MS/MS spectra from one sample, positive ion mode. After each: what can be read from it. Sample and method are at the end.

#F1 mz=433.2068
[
* 83.0497:83 C5H7O+
* 111.0443:189 C6H7O2+
* 127.0755:52 C7H11O2+
* 155.0702:1000
* 156.0735:106
* 173.0808:201 C8H13O4+
* 217.1069:148 C10H17O5+
* 389.1802:97 C18H29O9+ (loss of C2H4O)
* 433.2066:405 C20H33O10+ precursor
]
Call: Composition C20H33O10+; not identified further. Likely class: Carboxylic acids and derivatives. May be an in-source fragment. Estimated probability 0.94. tR 240 s.

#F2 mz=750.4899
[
* 87.0446:124 C4H7O2+
* 89.0602:343 C4H9O2+
* 103.0757:1000 C5H11O2+
* 104.0790:59
* 113.0599:42 C6H9O2+
* 117.0912:103 C6H13O2+
* 133.0860:173
* 147.1015:270 C7H15O3+
* 750.4838:99 C34H72NO16+ precursor
]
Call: Ion C34H72NO16+, likely [M+NH4]+ of C34H68O16; structure open. Likely class: Organooxygen compounds. Estimated probability 0.96. tR 244 s.
Possible structures for C34H68O16 [M+NH4]+ (probability): C=CCOCCOCCOCCOCCOCCOCCOCCOCCOCCOCCOCCOCCOCCOCCOCCOC (44%); C=C(C)OCCOCCOCCOCCOCCOCCOCCOCCOCCOCCOCCOCCOCCOCCOCCOC (in silico) (3%); C=COCCCOCCOCCOCCOCCOCCOCCOCCOCCOCCOCCOCCOCCOCCOCCOC (3%); COCCOCCOCCOCCOCCOCCOCCOCCOCCOCCOCCOCCOCCOCCOC1CCCCO1 (in silico) (3%); not listed (47%)

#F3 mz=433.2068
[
* 83.0497:86 C5H7O+
* 111.0444:185 C6H7O2+
* 127.0754:50 C7H11O2+
* 155.0702:1000
* 156.0735:94
* 173.0809:216 C8H13O4+
* 217.1069:144 C10H17O5+
* 389.1804:62 C18H29O9+ (loss of C2H4O)
* 433.2067:224 C20H33O10+ precursor
]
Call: Composition C20H33O10+; not identified further. Likely class: Carboxylic acids and derivatives. May be an in-source fragment. Estimated probability 0.94. tR 245 s.

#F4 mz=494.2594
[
* 83.0497:47 C5H7O+
* 111.0443:136 C6H7O2+
* 155.0702:1000
* 156.0736:99
* 173.0809:281 C8H13O4+
* 217.1069:266 C10H17O5+
* 258.0934:91 C18H12NO+
* 261.1331:64 C12H21O6+
* 389.1803:169 C18H29O9+
* 390.1839:41
* 433.2066:72 C20H33O10+ (loss of C2H7NO)
* 477.2329:623 C22H37O11+ (loss of NH3)
* 478.2364:199
]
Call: Ion C22H40NO11+, likely [M+NH4]+ of C22H36O11; structure open. Likely class: Carboxylic acids and derivatives. Estimated probability 0.99. tR 249 s.

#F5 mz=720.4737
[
* 85.0654:239 C5H9O+
* 87.0446:424 C4H7O2+
* 89.0603:173 C4H9O2+
* 103.0758:1000 C5H11O2+
* 104.0791:46
* 117.0913:94 C6H13O2+
* 129.0911:393 C7H13O2+
* 131.1066:50 C7H15O2+
* 133.0860:103
* 147.1016:431 C7H15O3+
* 173.1172:210 C9H17O3+
]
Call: Ion C33H70NO15+, likely [M+NH4]+ of C33H66O15; structure open. Estimated probability 0.91. tR 252 s.

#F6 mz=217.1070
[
* 83.0497:133 C5H7O+
* 89.0602:116 C4H9O2+
* 101.0601:142 C5H9O2+
* 111.0444:522 C6H7O2+
* 112.0478:41
* 127.0755:53 C7H11O2+ (loss of C3H6O3)
* 129.0547:246 C6H9O3+ (loss of C4H8O2)
* 155.0702:1000
* 156.0736:109
* 173.0809:854 C8H13O4+ (loss of C2H4O)
* 174.0842:89
* 199.0963:103 C10H15O4+ (loss of H2O)
* 217.1068:809 C10H17O5+ precursor
]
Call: Composition C10H17O5+; not identified further. Estimated probability 0.99. tR 254 s.

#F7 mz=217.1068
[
* 83.0497:143 C5H7O+
* 89.0602:97 C4H9O2+
* 101.0601:136 C5H9O2+
* 111.0444:490 C6H7O2+
* 112.0476:44
* 127.0755:49 C7H11O2+ (loss of C3H6O3)
* 129.0547:210 C6H9O3+ (loss of C4H8O2)
* 155.0703:1000
* 156.0733:87
* 173.0809:750 C8H13O4+ (loss of C2H4O)
* 174.0843:89
* 199.0963:77 C10H15O4+ (loss of H2O)
* 217.1069:680 C10H17O5+ precursor
]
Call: Composition C10H17O5+; not identified further. Estimated probability 0.99. tR 260 s.

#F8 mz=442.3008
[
* 85.0654:49 C5H9O+
* 87.0446:109 C4H7O2+
* 89.0602:156 C4H9O2+
* 103.0757:1000 C5H11O2+
* 104.0791:59
* 117.0911:49 C6H13O2+
* 129.0910:62 C7H13O2+
* 133.0860:77
* 147.1015:301 C7H15O3+
* 155.0702:125
* 206.0866:48
* 228.0917:282
* 257.0868:40 C8H17O9+
* 442.3014:138 C20H44NO9+ precursor
]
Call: Ion C20H44NO9+, likely [M+NH4]+ of C20H40O9; structure open. Likely class: Organooxygen compounds. Estimated probability 0.92. tR 260 s.
Possible structures for C20H40O9 [M+NH4]+ (probability): C=CCOCCOCCOCCOCCOCCOCCOCCOCCOC (44%); COCCOCCOCCOCCOCCOCCOCCC(=O)OC(C)(C)C (4%); C=C(C)OCCOCCOCCOCCOCCOCCOCCOCCOC (in silico) (3%); not listed (49%)

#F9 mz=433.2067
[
* 83.0497:61 C5H7O+
* 111.0443:149 C6H7O2+
* 127.0755:41 C7H11O2+
* 155.0702:1000
* 156.0735:108
* 173.0808:220 C8H13O4+
* 217.1069:181 C10H17O5+
* 389.1804:115 C18H29O9+ (loss of C2H4O)
* 433.2067:514 C20H33O10+ precursor
]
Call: Composition C20H33O10+; not identified further. Likely class: Carboxylic acids and derivatives. May be an in-source fragment. Estimated probability 0.94. tR 262 s.

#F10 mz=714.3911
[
* 89.0602:251 C4H9O2+
* 111.0443:155 C6H7O2+
* 133.0860:134
* 137.0597:78 C8H9O2+
* 155.0702:1000
* 156.0735:85
* 173.0808:460 C8H13O4+
* 199.0965:61 C10H15O4+
* 217.1070:321 C10H17O5+
* 261.1331:187 C12H21O6+
* 305.1594:54 C14H25O7+
* 389.1804:153 C18H29O9+
* 433.2069:133 C20H33O10+
* 477.2334:122 C22H37O11+
* 521.2603:68 C24H41O12+
* 697.3632:144 C32H57O16+ (loss of NH3)
* 698.3662:61
* 714.3915:70 C32H60NO16+ precursor
]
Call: Ion C32H60NO16+, likely [M+NH4]+ of C32H56O16; structure open. Estimated probability 0.90. tR 264 s.

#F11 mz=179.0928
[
* 95.0609:217 C5H7N2+ (loss of C3H4N2O)
* 120.0559:43 C6H6N3+ (loss of C2H5NO)
* 137.0822:1000 C6H9N4+ (loss of C2H2O)
* 138.0864:67
* 179.0928:176 C8H11N4O+ precursor
]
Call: Ion C8H11N4O+, likely [M+H]+ of C8H10N4O; structure open. Estimated probability 0.91. tR 266 s.

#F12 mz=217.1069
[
* 83.0497:148 C5H7O+
* 87.0446:44 C4H7O2+
* 89.0603:103 C4H9O2+
* 101.0601:136 C5H9O2+
* 111.0444:485 C6H7O2+
* 127.0753:63 C7H11O2+ (loss of C3H6O3)
* 129.0547:237 C6H9O3+ (loss of C4H8O2)
* 155.0703:1000
* 156.0737:120
* 173.0809:684 C8H13O4+ (loss of C2H4O)
* 174.0844:80
* 199.0966:76 C10H15O4+ (loss of H2O)
* 217.1069:751 C10H17O5+ precursor
]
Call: Composition C10H17O5+; not identified further. Estimated probability 0.99. tR 266 s.

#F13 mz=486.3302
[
* 84.0822:45
* 85.0662:53 C5H9O+
* 87.0446:142 C4H7O2+
* 89.0602:230 C4H9O2+
* 100.0534:40
* 103.0758:1000 C5H11O2+
* 104.0802:56
* 111.0446:88 C6H7O2+
* 111.0695:45
* 117.0927:54 C6H13O2+
* 129.0911:109 C7H13O2+
* 133.0877:144
* 147.1016:285 C7H15O3+
* 155.0723:205
* 173.0816:78 C8H13O4+
* 219.0765:67
* 359.0785:102
* 486.3271:107 C22H48NO10+ precursor
]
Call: Ion C22H48NO10+, likely [M+NH4]+ of C22H44O10; structure open. Estimated probability 0.93. tR 267 s.

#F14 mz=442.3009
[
* 85.0655:60 C5H9O+
* 87.0455:110 C4H7O2+
* 89.0612:163 C4H9O2+
* 103.0757:1000 C5H11O2+
* 104.0791:62
* 117.0927:52 C6H13O2+
* 129.0911:69 C7H13O2+
* 133.0860:88
* 147.1015:310 C7H15O3+
* 155.0703:104
* 228.0917:144
* 442.3008:127 C20H44NO9+ precursor
]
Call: Ion C20H44NO9+, likely [M+NH4]+ of C20H40O9; structure open. Likely class: Organooxygen compounds. Estimated probability 0.93. tR 268 s.
Possible structures for C20H40O9 [M+NH4]+ (probability): C=CCOCCOCCOCCOCCOCCOCCOCCOCCOC (44%); COCCOCCOCCOCCOCCOCCOCCC(=O)OC(C)(C)C (4%); C=C(C)OCCOCCOCCOCCOCCOCCOCCOCCOC (in silico) (3%); not listed (49%)

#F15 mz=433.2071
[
* 83.0497:60 C5H7O+
* 111.0443:155 C6H7O2+
* 127.0754:43 C7H11O2+
* 155.0702:1000
* 156.0735:99
* 173.0808:222 C8H13O4+
* 217.1069:159 C10H17O5+
* 389.1801:93 C18H29O9+ (loss of C2H4O)
* 433.2065:399 C20H33O10+ precursor
]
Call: Composition C20H33O10+; not identified further. Likely class: Carboxylic acids and derivatives. May be an in-source fragment. Estimated probability 0.94. tR 268 s.

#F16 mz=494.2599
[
* 83.0497:47 C5H7O+
* 89.0602:51 C4H9O2+
* 103.0758:45 C5H11O2+
* 111.0444:153 C6H7O2+
* 129.0547:53 C6H9O3+
* 155.0703:1000
* 156.0735:75
* 173.0809:399 C8H13O4+
* 199.0966:42 C10H15O4+
* 217.1070:331 C10H17O5+
* 261.1332:184 C12H21O6+
* 280.1067:101
* 389.1804:193 C18H29O9+
* 433.2068:454 C20H33O10+ (loss of C2H7NO)
* 434.2101:118
* 477.2329:159 C22H37O11+ (loss of NH3)
]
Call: Ion C22H40NO11+, likely [M+NH4]+ of C22H36O11; structure open. Likely class: Carboxylic acids and derivatives. Estimated probability 0.97. tR 272 s.

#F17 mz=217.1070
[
* 83.0497:143 C5H7O+
* 87.0445:41 C4H7O2+
* 89.0602:81 C4H9O2+
* 101.0601:134 C5H9O2+
* 111.0444:457 C6H7O2+
* 127.0754:46 C7H11O2+ (loss of C3H6O3)
* 129.0548:202 C6H9O3+ (loss of C4H8O2)
* 155.0703:1000
* 156.0737:89
* 173.0809:705 C8H13O4+ (loss of C2H4O)
* 174.0842:72
* 199.0962:81 C10H15O4+ (loss of H2O)
* 217.1068:727 C10H17O5+ precursor
]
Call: Composition C10H17O5+; not identified further. May be an in-source fragment. Estimated probability 0.99. tR 272 s.

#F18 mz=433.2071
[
* 83.0497:64 C5H7O+
* 111.0444:163 C6H7O2+
* 127.0755:45 C7H11O2+
* 155.0702:1000
* 156.0735:99
* 173.0809:220 C8H13O4+
* 217.1070:165 C10H17O5+
* 389.1803:81 C18H29O9+ (loss of C2H4O)
* 433.2067:330 C20H33O10+ precursor
]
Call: Composition C20H33O10+; not identified further. Likely class: Carboxylic acids and derivatives. May be an in-source fragment. Estimated probability 0.94. tR 274 s.

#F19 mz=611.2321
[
* 89.0611:23
* 103.0758:40 C5H11O2+
* 111.0454:17
* 133.0874:10
* 147.1028:8 C7H15O3+
* 155.0723:64
* 173.0835:26
* 217.1098:11
* 259.1093:19
* 277.1209:37
* 321.1104:27
* 425.1792:113
* 426.1899:28
* 451.1678:33
* 509.2054:10
* 567.2424:97
* 568.2451:37
* 611.2321:1000 C33H34F3N2O6+ precursor
]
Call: Ion C33H34F3N2O6+; neutral C33H33F3N2O6, RDBE 17; structure open. tR 275 s.

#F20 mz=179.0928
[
* 95.0608:217 C5H7N2+ (loss of C3H4N2O)
* 120.0559:47 C6H6N3+ (loss of C2H5NO)
* 137.0822:1000 C6H9N4+ (loss of C2H2O)
* 138.0863:68
* 179.0928:183 C8H11N4O+ precursor
]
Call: Ion C8H11N4O+, likely [M+H]+ of C8H10N4O; structure open. Estimated probability 0.91. tR 277 s.

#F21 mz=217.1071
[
* 83.0497:132 C5H7O+
* 85.0653:41 C5H9O+
* 87.0446:47 C4H7O2+
* 89.0602:82 C4H9O2+
* 101.0602:122 C5H9O2+
* 111.0443:475 C6H7O2+
* 127.0755:47 C7H11O2+ (loss of C3H6O3)
* 129.0548:227 C6H9O3+ (loss of C4H8O2)
* 155.0702:1000
* 156.0735:102
* 173.0809:672 C8H13O4+ (loss of C2H4O)
* 174.0844:77
* 199.0963:84 C10H15O4+ (loss of H2O)
* 217.1068:672 C10H17O5+ precursor
]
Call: Composition C10H17O5+; not identified further. May be an in-source fragment. Estimated probability 0.99. tR 279 s.

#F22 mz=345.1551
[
* 83.0506:102 C5H7O+
* 101.0612:94 C5H9O2+
* 111.0445:249 C6H7O2+
* 127.0768:63 C7H11O2+
* 129.0549:115 C6H9O3+
* 155.0703:1000
* 156.0738:105
* 173.0809:961 C8H13O4+
* 174.0868:100
* 199.0981:47 C10H15O4+
* 217.1068:292 C10H17O5+
* 240.2325:116
* 241.2354:347
* 345.1541:450 C16H25O8+ precursor
]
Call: Composition C16H25O8+; not identified further. Estimated probability 0.92. tR 281 s.

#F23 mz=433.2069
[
* 83.0497:65 C5H7O+
* 111.0443:162 C6H7O2+
* 127.0755:48 C7H11O2+
* 155.0702:1000
* 156.0734:102
* 173.0808:240 C8H13O4+
* 217.1068:176 C10H17O5+
* 389.1801:78 C18H29O9+ (loss of C2H4O)
* 417.2114:59
* 433.2065:356 C20H33O10+ precursor
]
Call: Composition C20H33O10+; not identified further. Likely class: Carboxylic acids and derivatives. May be an in-source fragment. Estimated probability 0.94. tR 282 s.

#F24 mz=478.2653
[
* 89.0603:87 C4H9O2+
* 101.0603:63 C5H9O2+
* 103.0758:151 C5H11O2+
* 111.0457:188 C6H7O2+
* 129.0563:88 C6H9O3+
* 133.0859:64
* 155.0702:1000
* 156.0759:109
* 173.0809:446 C8H13O4+
* 217.1071:225 C10H17O5+
* 261.1336:94 C12H21O6+
* 389.1804:248 C18H29O9+ (loss of C4H11NO)
* 390.1846:65
* 417.2122:137 C20H33O9+ (loss of C2H7NO)
* 433.2064:335 C20H33O10+ (loss of C2H7N)
* 461.2380:322 C22H37O10+ (loss of NH3)
* 462.2411:102
* 478.2708:72 C22H40NO10+ precursor
]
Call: Ion C22H40NO10+, likely [M+NH4]+ of C22H36O10; structure open. Estimated probability 0.90. tR 284 s.

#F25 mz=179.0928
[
* 95.0608:234 C5H7N2+ (loss of C3H4N2O)
* 120.0558:50 C6H6N3+ (loss of C2H5NO)
* 137.0822:1000 C6H9N4+ (loss of C2H2O)
* 138.0863:73
* 179.0928:182 C8H11N4O+ precursor
]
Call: Ion C8H11N4O+, likely [M+H]+ of C8H10N4O; structure open. Estimated probability 0.91. tR 284 s.

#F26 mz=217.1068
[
* 83.0497:142 C5H7O+
* 89.0603:89 C4H9O2+
* 101.0601:119 C5H9O2+
* 111.0443:523 C6H7O2+
* 112.0478:46
* 127.0755:59 C7H11O2+ (loss of C3H6O3)
* 129.0548:222 C6H9O3+ (loss of C4H8O2)
* 155.0702:1000
* 156.0737:89
* 173.0809:787 C8H13O4+ (loss of C2H4O)
* 174.0844:83
* 199.0964:91 C10H15O4+ (loss of H2O)
* 217.1068:788 C10H17O5+ precursor
]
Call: Composition C10H17O5+; not identified further. May be an in-source fragment. Estimated probability 0.99. tR 285 s.

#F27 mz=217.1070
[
* 83.0497:163 C5H7O+
* 87.0445:43 C4H7O2+
* 89.0602:85 C4H9O2+
* 101.0601:142 C5H9O2+
* 111.0443:454 C6H7O2+
* 127.0756:64 C7H11O2+ (loss of C3H6O3)
* 129.0547:206 C6H9O3+ (loss of C4H8O2)
* 155.0702:1000
* 156.0737:114
* 173.0809:691 C8H13O4+ (loss of C2H4O)
* 174.0844:74
* 199.0966:88 C10H15O4+ (loss of H2O)
* 217.1067:716 C10H17O5+ precursor
]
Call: Composition C10H17O5+; not identified further. May be an in-source fragment. Estimated probability 0.99. tR 291 s.

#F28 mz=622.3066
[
* 83.0497:55 C5H7O+
* 111.0443:156 C6H7O2+
* 127.0754:42 C7H11O2+
* 155.0702:1000
* 156.0735:89
* 173.0808:432 C8H13O4+
* 174.0841:45
* 217.1069:517 C10H17O5+
* 218.1102:59
* 389.1802:58 C18H29O9+
* 605.2800:594 C28H45O14+ (loss of NH3)
* 606.2833:237
]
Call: Composition C28H48NO14+; not identified further. Likely class: Carboxylic acids and derivatives. Estimated probability 0.99. tR 294 s.

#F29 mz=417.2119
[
* 83.0497:119 C5H7O+
* 101.0601:114 C5H9O2+
* 103.0757:56 C5H11O2+
* 111.0443:372 C6H7O2+
* 127.0752:41 C7H11O2+
* 129.0547:207 C6H9O3+
* 147.0650:56 C6H11O4+
* 155.0702:1000
* 156.0736:104
* 173.0808:766 C8H13O4+
* 174.0842:72
* 183.1013:57 C10H15O3+
* 217.1069:466 C10H17O5+
* 218.1102:70
* 227.1277:71 C12H19O4+
* 345.1541:179 C16H25O8+ (loss of C4H8O)
* 417.2113:327 C20H33O9+ precursor
]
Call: Composition C20H33O9+; not identified further. May be an in-source fragment. Estimated probability 0.90. tR 298 s.

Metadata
Source: Homo sapiens
Mass spectrometer: Q Exactive
Study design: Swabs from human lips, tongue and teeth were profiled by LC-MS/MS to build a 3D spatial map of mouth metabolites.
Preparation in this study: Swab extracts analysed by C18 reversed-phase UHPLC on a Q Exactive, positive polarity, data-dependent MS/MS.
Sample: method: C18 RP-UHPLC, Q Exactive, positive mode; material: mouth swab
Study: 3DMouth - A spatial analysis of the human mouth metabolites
Keywords: Human, Swab, Mouth, Teeth
Accession: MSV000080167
